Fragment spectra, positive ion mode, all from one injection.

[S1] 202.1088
over 25% | 161.083 [C8H9N4+]
5 to 25% | 77.961, 79.029 [C4H3N2+], 120.056 [C6H6N3+], 134.071 [C7H8N3+], 195.860, 202.109 [C10H12N5+ precursor]
up to 5% | 96.877, 140.874, 167.960
Interpretation: The ion is C10H12N5+. It comes off at 7.9 min.

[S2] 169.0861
over 25% | 81.070 [C6H9+], 109.065 [C7H9O+], 111.044 [C6H7O2+], 123.081 [C8H11O+]
5 to 25% | 69.034 [C4H5O+], 79.054 [C6H7+], 85.065 [C5H9O+], 91.891, 95.086 [C7H11+], 100.113, 109.028 [C6H5O2+], 123.117, 124.113, 126.032, 127.076 [C7H11O2+], 141.054 [C7H9O3+], 151.076 [C9H11O2+], 169.086 [C9H13O3+ precursor]
up to 5% | 69.911, 74.948, 123.901
Interpretation: C9H13O3+; most likely C9H12O3 as [M+H]+. No structure assigned. It comes off at 6.3 min.
Ranked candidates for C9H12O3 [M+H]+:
3-methyl-2-(3-oxobutyl)-2H-furan-5-one, CC(=O)CCC1OC(=O)C=C1C, p=0.24
CC(=O)CCC1=C(C)COC1=O (in silico), p=0.08
3,5-dimethyl-5-(2-oxopropyl)furan-2-one, CC(=O)CC1(C)C=C(C)C(=O)O1, p=0.05
2-(3-oxobutyl)cyclopentane-1,3-dione, CC(=O)CCC1C(=O)CCC1=O, p=0.03
other, p=0.60

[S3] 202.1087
over 25% | 161.082 [C8H9N4+]
5 to 25% | 77.937, 93.044 [C5H5N2+], 119.060 [C7H7N2+], 120.056 [C6H6N3+], 179.093, 202.108 [C10H12N5+ precursor]
up to 5% | 79.029 [C4H3N2+], 96.093, 122.040, 134.071 [C7H8N3+]
Interpretation: The ion is C10H12N5+. It comes off at 8.4 min.

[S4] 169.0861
over 25% | 81.070 [C6H9+], 109.065 [C7H9O+], 111.044 [C6H7O2+], 123.081 [C8H11O+]
5 to 25% | 69.034 [C4H5O+], 79.055 [C6H7+], 91.894, 93.071 [C7H9+], 95.086 [C7H11+], 99.080 [C6H11O+], 100.112, 109.029 [C6H5O2+], 109.102, 124.112, 127.075 [C7H11O2+], 141.055 [C7H9O3+], 141.092, 146.029, 151.076 [C9H11O2+], 154.856, 169.087 [C9H13O3+ precursor]
Interpretation: C9H13O3+; most likely C9H12O3 as [M+H]+. No structure assigned. It comes off at 6.6 min.
Ranked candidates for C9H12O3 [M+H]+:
3-methyl-2-(3-oxobutyl)-2H-furan-5-one, CC(=O)CCC1OC(=O)C=C1C, p=0.24
CC(=O)CCC1=C(C)COC1=O (in silico), p=0.08
3,5-dimethyl-5-(2-oxopropyl)furan-2-one, CC(=O)CC1(C)C=C(C)C(=O)O1, p=0.05
2-(3-oxobutyl)cyclopentane-1,3-dione, CC(=O)CCC1C(=O)CCC1=O, p=0.03
other, p=0.60

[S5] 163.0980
over 25% | 54.034 [C3H4N+], 81.045 [C4H5N2+], 82.053, 122.071 [C6H8N3+], 123.079 [C6H9N3+•], 136.087 [C7H10N3+], 163.098 [C8H11N4+ precursor]
5 to 25% | 77.958, 95.917, 97.076 [C5H9N2+], 105.033, 124.000, 140.082
up to 5% | 56.054, 63.997, 68.976, 79.029 [C4H3N2+], 111.095
Interpretation: The ion is C8H11N4+. It comes off at 8.0 min.

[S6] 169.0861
over 25% | 81.070 [C6H9+], 109.065 [C7H9O+], 111.044 [C6H7O2+], 123.081 [C8H11O+], 141.055 [C7H9O3+]
5 to 25% | 79.055 [C6H7+], 91.891, 95.086 [C7H11+], 100.112, 105.070 [C8H9+], 109.029 [C6H5O2+], 109.101, 111.081 [C7H11O+], 124.112, 125.059 [C7H9O2+], 127.076 [C7H11O2+], 141.092 [C8H13O2+], 146.030, 151.076 [C9H11O2+], 169.086 [C9H13O3+ precursor]
up to 5% | 128.947, 151.040
Interpretation: C9H13O3+; most likely C9H12O3 as [M+H]+. No structure assigned. It comes off at 5.7 min.
Ranked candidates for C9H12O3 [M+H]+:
3-methyl-2-(3-oxobutyl)-2H-furan-5-one, CC(=O)CCC1OC(=O)C=C1C, p=0.24
CC(=O)CCC1=C(C)COC1=O (in silico), p=0.08
3,5-dimethyl-5-(2-oxopropyl)furan-2-one, CC(=O)CC1(C)C=C(C)C(=O)O1, p=0.05
2-(3-oxobutyl)cyclopentane-1,3-dione, CC(=O)CCC1C(=O)CCC1=O, p=0.03
other, p=0.60

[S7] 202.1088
over 25% | 161.082 [C8H9N4+]
5 to 25% | 54.034 [C3H4N+], 77.902, 79.029 [C4H3N2+], 120.056 [C6H6N3+], 121.064, 202.110 [C10H12N5+ precursor]
up to 5% | 52.992
Interpretation: The ion is C10H12N5+. It comes off at 8.9 min.

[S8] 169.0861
over 25% | 81.070 [C6H9+], 109.065 [C7H9O+], 111.044 [C6H7O2+], 123.081 [C8H11O+]
5 to 25% | 69.034 [C4H5O+], 77.990, 77.994, 79.054 [C6H7+], 95.086 [C7H11+], 100.112, 109.028 [C6H5O2+], 124.112, 127.075 [C7H11O2+], 141.055 [C7H9O3+], 146.030, 151.076 [C9H11O2+], 169.086 [C9H13O3+ precursor]
up to 5% | 93.070 [C7H9+], 99.081 [C6H11O+], 105.070 [C8H9+], 109.102, 136.046
Interpretation: C9H13O3+; most likely C9H12O3 as [M+H]+. No structure assigned. It comes off at 6.0 min.
Ranked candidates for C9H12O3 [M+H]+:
3-methyl-2-(3-oxobutyl)-2H-furan-5-one, CC(=O)CCC1OC(=O)C=C1C, p=0.24
CC(=O)CCC1=C(C)COC1=O (in silico), p=0.08
3,5-dimethyl-5-(2-oxopropyl)furan-2-one, CC(=O)CC1(C)C=C(C)C(=O)O1, p=0.05
2-(3-oxobutyl)cyclopentane-1,3-dione, CC(=O)CCC1C(=O)CCC1=O, p=0.03
other, p=0.60

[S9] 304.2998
over 25% | 91.054 [C7H7+], 304.300 [C21H38N+ precursor]
5 to 25% | 58.066 [C3H8N+], 212.237 [C14H30N+]
Interpretation: Benzododecinium, CCCCCCCCCCCC[N+](C)(C)Cc1ccccc1 or a close isomer (C21H38N, [M]+). It comes off at 5.5 min.
Ranked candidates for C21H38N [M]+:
Benzododecinium, CCCCCCCCCCCC[N+](C)(C)Cc1ccccc1, p=0.97
other, p=0.03

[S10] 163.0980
over 25% | 54.034 [C3H4N+], 81.045 [C4H5N2+], 82.053, 122.072 [C6H8N3+], 123.079 [C6H9N3+•], 136.087 [C7H10N3+], 163.098 [C8H11N4+ precursor]
5 to 25% | 77.968, 77.972, 95.061 [C5H7N2+], 97.076 [C5H9N2+], 105.034, 140.082
Interpretation: The ion is C8H11N4+. It comes off at 7.8 min.

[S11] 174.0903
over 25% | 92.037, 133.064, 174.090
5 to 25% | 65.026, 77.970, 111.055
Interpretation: Unassigned. It comes off at 7.8 min.

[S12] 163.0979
over 25% | 54.034 [C3H4N+], 81.045 [C4H5N2+], 82.053, 122.071 [C6H8N3+], 123.079 [C6H9N3+•], 136.087 [C7H10N3+], 163.098 [C8H11N4+ precursor]
5 to 25% | 77.929, 81.040, 81.049, 95.060 [C5H7N2+], 97.076 [C5H9N2+], 105.034, 140.082
up to 5% | 137.096, 142.061
Interpretation: The ion is C8H11N4+. It comes off at 8.5 min.

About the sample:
Species: Homo sapiens
Instrument: Q Exactive
This injection: material: skin swab
Title: Pharm vs Control Skin study
Repository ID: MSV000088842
